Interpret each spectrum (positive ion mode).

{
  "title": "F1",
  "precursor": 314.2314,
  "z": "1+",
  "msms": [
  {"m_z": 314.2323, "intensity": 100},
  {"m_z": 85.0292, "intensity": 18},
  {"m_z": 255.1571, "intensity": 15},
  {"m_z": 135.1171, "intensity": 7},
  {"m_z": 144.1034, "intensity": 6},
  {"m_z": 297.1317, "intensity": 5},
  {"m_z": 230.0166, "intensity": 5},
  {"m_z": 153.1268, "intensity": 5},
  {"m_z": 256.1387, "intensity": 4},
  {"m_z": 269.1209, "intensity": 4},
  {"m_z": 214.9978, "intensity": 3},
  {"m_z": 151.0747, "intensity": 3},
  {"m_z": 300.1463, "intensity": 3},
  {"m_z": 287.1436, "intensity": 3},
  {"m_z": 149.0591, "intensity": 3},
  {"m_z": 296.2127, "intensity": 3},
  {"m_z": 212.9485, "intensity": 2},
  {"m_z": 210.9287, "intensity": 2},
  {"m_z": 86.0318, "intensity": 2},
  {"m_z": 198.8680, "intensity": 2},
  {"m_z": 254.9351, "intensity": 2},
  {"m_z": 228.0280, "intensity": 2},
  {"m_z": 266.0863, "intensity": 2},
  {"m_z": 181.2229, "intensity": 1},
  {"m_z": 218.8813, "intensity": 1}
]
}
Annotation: Level 3: CAR 10:1 | C17H31NO4 | [M+H]+. RT 3.4 min.
Annotated peaks: 85.0292: C4H5O2+; 135.1171: C10H15+; 144.1034: C7H14NO2+; 149.0591: C9H9O2+; 151.0747: C9H11O2+; 153.1268: C10H17O+; 255.1571: C14H23O4+ loss of C3H9N; 314.2323: C17H32NO4+ (precursor)

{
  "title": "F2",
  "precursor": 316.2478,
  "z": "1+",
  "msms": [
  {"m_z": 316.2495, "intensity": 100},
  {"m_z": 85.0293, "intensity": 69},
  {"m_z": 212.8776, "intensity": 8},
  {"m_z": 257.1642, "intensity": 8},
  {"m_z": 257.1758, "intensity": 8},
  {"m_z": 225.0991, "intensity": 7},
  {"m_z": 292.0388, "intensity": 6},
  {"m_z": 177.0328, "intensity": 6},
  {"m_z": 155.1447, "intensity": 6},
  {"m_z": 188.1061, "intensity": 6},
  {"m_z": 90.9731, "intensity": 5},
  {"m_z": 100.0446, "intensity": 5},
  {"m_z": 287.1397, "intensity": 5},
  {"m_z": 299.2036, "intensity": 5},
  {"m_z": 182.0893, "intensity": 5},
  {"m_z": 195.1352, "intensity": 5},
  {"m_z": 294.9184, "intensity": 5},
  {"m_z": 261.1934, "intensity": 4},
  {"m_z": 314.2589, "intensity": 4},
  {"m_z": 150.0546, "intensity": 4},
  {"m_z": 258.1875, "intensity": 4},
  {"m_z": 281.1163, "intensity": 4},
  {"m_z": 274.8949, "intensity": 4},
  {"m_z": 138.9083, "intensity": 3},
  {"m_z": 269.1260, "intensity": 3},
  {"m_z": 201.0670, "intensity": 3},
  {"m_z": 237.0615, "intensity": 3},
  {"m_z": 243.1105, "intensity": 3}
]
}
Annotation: The ion is C17H34NO4+. RT 3.5 min.
Annotated peaks: 85.0293: C4H5O2+; 155.1447: C10H19O+; 257.1758: C14H25O4+ loss of C3H9N; 316.2495: C17H34NO4+ (precursor)

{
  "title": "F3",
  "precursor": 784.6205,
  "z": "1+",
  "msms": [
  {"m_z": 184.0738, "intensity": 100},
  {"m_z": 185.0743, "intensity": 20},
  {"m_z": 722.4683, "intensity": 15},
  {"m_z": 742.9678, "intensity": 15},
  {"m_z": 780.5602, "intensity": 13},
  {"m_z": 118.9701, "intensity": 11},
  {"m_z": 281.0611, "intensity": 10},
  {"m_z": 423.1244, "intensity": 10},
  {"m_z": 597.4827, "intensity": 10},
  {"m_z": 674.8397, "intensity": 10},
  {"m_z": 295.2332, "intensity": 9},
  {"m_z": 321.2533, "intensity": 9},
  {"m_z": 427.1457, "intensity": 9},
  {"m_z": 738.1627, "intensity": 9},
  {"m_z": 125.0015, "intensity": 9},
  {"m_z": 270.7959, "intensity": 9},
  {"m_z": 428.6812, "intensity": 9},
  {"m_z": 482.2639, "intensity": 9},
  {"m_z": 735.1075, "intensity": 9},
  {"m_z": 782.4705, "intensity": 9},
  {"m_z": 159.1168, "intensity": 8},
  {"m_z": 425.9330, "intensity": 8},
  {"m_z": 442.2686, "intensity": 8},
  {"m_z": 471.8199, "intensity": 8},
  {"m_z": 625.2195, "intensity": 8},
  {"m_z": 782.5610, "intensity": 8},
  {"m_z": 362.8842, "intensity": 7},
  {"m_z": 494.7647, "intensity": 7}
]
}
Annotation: Ion formula probably C45H87NO7P+. Likely class: Glycerophospholipids. RT 4.4 min.
Annotated peaks: 125.0015: C2H6O4P+; 159.1168: C12H15+; 321.2533: C17H38O3P+; 442.2686: C23H41NO5P+; 597.4827: C32H70O7P+

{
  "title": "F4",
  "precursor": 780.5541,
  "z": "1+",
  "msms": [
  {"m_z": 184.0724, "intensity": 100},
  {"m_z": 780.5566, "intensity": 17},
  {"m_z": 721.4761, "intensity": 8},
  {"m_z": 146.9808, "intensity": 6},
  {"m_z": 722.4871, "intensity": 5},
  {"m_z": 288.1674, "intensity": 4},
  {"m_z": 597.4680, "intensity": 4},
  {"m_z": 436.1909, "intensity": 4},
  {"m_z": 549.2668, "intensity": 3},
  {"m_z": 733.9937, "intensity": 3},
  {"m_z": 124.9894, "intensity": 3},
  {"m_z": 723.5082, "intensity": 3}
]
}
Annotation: The ion is C42H80NNaO8P+. This ion alone may not settle the call. RT 4.9 min.
Annotated peaks: 146.9808: C2H5NaO4P+; 288.1674: C12H28NNaO3P+; 721.4761: C39H71NaO8P+ loss of C3H9N; 780.5566: C42H80NNaO8P+ (precursor)

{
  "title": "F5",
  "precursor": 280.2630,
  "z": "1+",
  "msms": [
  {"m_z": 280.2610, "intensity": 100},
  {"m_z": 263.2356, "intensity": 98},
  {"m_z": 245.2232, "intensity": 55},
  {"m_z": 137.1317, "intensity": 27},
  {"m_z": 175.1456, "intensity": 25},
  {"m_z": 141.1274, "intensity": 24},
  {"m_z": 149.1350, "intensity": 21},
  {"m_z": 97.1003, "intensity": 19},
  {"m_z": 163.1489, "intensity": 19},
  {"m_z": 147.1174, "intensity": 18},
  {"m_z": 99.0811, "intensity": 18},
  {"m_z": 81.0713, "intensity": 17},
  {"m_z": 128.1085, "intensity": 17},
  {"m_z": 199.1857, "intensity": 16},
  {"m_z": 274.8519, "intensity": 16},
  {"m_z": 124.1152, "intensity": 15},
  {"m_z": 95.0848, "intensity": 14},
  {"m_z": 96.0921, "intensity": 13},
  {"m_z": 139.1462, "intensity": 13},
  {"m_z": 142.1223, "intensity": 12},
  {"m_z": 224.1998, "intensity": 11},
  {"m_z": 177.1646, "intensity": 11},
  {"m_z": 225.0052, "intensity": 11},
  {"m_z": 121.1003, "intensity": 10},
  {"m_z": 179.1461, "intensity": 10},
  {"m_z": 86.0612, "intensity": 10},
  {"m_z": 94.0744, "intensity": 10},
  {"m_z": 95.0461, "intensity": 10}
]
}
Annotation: The ion is C18H34NO+. RT 5.0 min.
Annotated peaks: 81.0713: C6H9+; 86.0612: C4H8NO+; 95.0848: C7H11+; 97.1003: C7H13+; 99.0811: C6H11O+; 121.1003: C9H13+; 128.1085: C7H14NO+; 137.1317: C10H17+; 139.1462: C10H19+; 141.1274: C9H17O+; 142.1223: C8H16NO+; 147.1174: C11H15+; 163.1489: C12H19+; 177.1646: C13H21+; 224.1998: C14H26NO+ loss of C4H8; 263.2356: C18H31O+ loss of NH3; 280.2610: C18H34NO+ (precursor)

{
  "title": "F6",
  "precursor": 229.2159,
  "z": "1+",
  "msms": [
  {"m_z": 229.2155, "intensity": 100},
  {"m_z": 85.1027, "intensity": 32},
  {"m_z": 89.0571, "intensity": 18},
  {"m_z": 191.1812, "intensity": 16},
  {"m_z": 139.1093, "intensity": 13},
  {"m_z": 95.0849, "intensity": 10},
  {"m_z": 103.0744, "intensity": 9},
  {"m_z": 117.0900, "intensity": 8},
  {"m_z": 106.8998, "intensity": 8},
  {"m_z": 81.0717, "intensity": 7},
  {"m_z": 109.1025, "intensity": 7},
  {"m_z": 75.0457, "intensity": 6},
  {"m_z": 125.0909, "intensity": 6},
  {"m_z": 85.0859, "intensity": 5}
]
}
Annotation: C14H29O2+; most likely C14H28O2 as [M+H]+. No structure assigned. RT 5.1 min.
Annotated peaks: 75.0457: C3H7O2+; 81.0717: C6H9+; 85.1027: C6H13+; 95.0849: C7H11+; 103.0744: C5H11O2+; 109.1025: C8H13+; 117.0900: C6H13O2+; 229.2155: C14H29O2+ (precursor)

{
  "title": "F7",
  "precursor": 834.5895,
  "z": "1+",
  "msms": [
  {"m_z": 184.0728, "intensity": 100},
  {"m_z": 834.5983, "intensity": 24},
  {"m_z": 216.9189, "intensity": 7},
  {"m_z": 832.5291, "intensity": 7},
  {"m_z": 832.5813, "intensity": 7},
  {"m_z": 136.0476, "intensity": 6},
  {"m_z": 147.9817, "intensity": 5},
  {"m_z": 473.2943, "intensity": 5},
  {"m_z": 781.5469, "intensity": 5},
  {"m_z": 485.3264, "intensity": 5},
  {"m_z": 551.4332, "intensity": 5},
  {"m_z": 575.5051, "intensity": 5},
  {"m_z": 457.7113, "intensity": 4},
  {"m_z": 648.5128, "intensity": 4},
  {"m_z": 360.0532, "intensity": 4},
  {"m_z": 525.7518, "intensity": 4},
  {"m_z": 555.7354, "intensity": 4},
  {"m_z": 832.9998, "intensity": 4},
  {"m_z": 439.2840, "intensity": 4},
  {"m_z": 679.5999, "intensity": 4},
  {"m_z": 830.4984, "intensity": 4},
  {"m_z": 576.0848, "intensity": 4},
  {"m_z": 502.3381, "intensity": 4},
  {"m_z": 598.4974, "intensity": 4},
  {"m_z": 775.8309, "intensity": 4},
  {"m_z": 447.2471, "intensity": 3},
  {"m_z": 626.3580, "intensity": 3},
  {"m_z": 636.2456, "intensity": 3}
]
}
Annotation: The ion is C46H86NNaO8P+. This ion alone may not settle the call. RT 5.1 min.

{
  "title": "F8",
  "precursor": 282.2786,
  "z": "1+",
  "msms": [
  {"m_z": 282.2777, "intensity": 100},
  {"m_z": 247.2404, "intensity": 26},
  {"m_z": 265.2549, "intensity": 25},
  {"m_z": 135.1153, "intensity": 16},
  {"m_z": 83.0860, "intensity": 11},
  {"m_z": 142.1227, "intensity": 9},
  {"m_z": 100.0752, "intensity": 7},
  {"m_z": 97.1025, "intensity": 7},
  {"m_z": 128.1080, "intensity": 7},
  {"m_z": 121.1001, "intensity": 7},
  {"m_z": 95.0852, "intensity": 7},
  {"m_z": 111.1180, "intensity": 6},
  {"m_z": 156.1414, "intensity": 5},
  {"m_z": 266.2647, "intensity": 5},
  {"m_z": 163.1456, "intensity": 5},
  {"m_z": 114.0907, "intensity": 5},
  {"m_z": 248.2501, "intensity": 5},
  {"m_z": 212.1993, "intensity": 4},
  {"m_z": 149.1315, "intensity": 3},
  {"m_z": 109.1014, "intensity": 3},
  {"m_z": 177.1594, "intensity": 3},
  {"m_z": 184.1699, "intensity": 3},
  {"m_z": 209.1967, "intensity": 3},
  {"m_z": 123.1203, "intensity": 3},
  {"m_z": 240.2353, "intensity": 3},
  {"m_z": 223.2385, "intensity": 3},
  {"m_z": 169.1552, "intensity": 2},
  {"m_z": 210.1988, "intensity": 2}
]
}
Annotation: The ion is C18H36NO+. Likely class: Fatty Acyls. RT 5.2 min.
Annotated peaks: 83.0860: C6H11+; 95.0852: C7H11+; 97.1025: C7H13+; 100.0752: C5H10NO+; 109.1014: C8H13+; 111.1180: C8H15+; 114.0907: C6H12NO+; 121.1001: C9H13+; 128.1080: C7H14NO+; 135.1153: C10H15+; 142.1227: C8H16NO+; 149.1315: C11H17+; 184.1699: C11H22NO+ loss of C7H14; 212.1993: C13H26NO+ loss of C5H10; 247.2404: C18H31+ loss of H2O + NH3; 265.2549: C18H33O+ loss of NH3; 282.2777: C18H36NO+ (precursor)

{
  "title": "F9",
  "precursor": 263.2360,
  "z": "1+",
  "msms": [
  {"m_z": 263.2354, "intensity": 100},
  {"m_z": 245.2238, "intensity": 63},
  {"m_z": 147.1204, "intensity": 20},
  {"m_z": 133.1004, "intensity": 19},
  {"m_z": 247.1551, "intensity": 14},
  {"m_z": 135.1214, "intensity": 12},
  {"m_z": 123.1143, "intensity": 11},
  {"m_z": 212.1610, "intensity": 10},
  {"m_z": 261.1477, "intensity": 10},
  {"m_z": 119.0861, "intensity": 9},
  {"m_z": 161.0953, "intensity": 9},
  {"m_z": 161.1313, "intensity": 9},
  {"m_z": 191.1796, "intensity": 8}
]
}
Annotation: The ion is C18H31O+. RT 5.3 min.
Annotated peaks: 119.0861: C9H11+; 133.1004: C10H13+; 161.1313: C12H17+; 191.1796: C14H23+ loss of C4H8O; 245.2238: C18H29+ loss of H2O; 263.2354: C18H31O+ (precursor)

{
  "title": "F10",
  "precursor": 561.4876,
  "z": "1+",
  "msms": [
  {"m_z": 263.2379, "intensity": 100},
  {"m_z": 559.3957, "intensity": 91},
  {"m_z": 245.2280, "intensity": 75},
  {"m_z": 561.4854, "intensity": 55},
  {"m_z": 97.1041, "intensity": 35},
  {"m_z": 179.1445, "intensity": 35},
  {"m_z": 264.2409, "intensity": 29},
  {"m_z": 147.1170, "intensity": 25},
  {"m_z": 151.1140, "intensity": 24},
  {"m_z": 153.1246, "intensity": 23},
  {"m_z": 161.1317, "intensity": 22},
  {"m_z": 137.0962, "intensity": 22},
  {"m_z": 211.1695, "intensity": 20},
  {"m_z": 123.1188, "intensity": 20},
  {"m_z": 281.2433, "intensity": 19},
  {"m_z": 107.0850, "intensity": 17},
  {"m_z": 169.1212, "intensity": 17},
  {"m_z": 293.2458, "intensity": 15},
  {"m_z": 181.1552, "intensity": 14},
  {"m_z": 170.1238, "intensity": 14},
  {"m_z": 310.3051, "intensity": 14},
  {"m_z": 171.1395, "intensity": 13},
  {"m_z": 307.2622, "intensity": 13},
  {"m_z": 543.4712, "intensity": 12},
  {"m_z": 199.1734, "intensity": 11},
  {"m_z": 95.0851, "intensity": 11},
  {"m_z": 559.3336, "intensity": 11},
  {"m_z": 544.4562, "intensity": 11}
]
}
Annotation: The ion is C36H65O4+. Likely class: Fatty Acyls. RT 5.3 min.
Annotated peaks: 95.0851: C7H11+; 107.0850: C8H11+; 137.0962: C9H13O+; 147.1170: C11H15+; 161.1317: C12H17+; 169.1212: C10H17O2+; 171.1395: C10H19O2+; 179.1445: C12H19O+; 211.1695: C13H23O2+; 245.2280: C18H29+; 263.2379: C18H31O+; 293.2458: C19H33O2+; 307.2622: C20H35O2+; 543.4712: C36H63O3+ loss of H2O; 561.4854: C36H65O4+ (precursor)

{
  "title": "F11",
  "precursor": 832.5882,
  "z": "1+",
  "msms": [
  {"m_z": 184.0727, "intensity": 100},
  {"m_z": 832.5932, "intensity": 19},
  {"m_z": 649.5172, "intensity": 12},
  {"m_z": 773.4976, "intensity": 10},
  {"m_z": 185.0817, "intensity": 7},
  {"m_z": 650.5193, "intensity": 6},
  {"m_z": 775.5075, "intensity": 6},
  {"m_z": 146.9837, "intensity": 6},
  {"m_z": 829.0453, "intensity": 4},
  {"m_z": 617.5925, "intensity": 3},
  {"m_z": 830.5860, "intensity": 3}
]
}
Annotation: The ion is C46H84NNaO8P+. Likely class: Glycerophospholipids. This ion alone may not settle the call. RT 6.0 min.
Annotated peaks: 146.9837: C4H4O4P+; 185.0817: C9H13O4+

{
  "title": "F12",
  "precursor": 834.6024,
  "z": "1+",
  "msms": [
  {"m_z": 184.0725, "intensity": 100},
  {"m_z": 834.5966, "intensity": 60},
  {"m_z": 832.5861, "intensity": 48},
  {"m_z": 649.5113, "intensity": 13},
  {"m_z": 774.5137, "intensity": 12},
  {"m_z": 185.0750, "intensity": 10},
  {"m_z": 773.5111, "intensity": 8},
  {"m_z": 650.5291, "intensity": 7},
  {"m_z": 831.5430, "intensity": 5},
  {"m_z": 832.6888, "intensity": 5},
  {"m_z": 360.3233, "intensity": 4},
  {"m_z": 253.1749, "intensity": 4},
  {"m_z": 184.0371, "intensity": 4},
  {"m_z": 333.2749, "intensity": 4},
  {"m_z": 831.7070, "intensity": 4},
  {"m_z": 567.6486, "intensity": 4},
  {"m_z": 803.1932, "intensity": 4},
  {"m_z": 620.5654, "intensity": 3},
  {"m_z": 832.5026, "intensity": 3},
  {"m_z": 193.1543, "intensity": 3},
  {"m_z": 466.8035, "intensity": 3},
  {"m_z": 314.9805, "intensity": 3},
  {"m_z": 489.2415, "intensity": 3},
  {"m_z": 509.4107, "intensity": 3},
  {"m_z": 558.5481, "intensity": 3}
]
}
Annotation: Level 3: PC 40:6 | C48H84NO8P | [M+H]+. RT 6.0 min.
Annotated peaks: 184.0725: C5H15NO4P+; 834.5966: C48H85NO8P+ (precursor)

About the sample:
Species: Homo sapiens
Acquired on: maXis
Preparation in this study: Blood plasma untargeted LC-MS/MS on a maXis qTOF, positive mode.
This injection: time: 000 min after dosing; treatment: probe drugs (omeprazole, dextromethorphan, caffeine, midazolam); clinical group: after antibiotics; method: LC-MS/MS positive mode maXis; material: blood plasma
Dataset: INN - Drug Metabolism Blood
Accession: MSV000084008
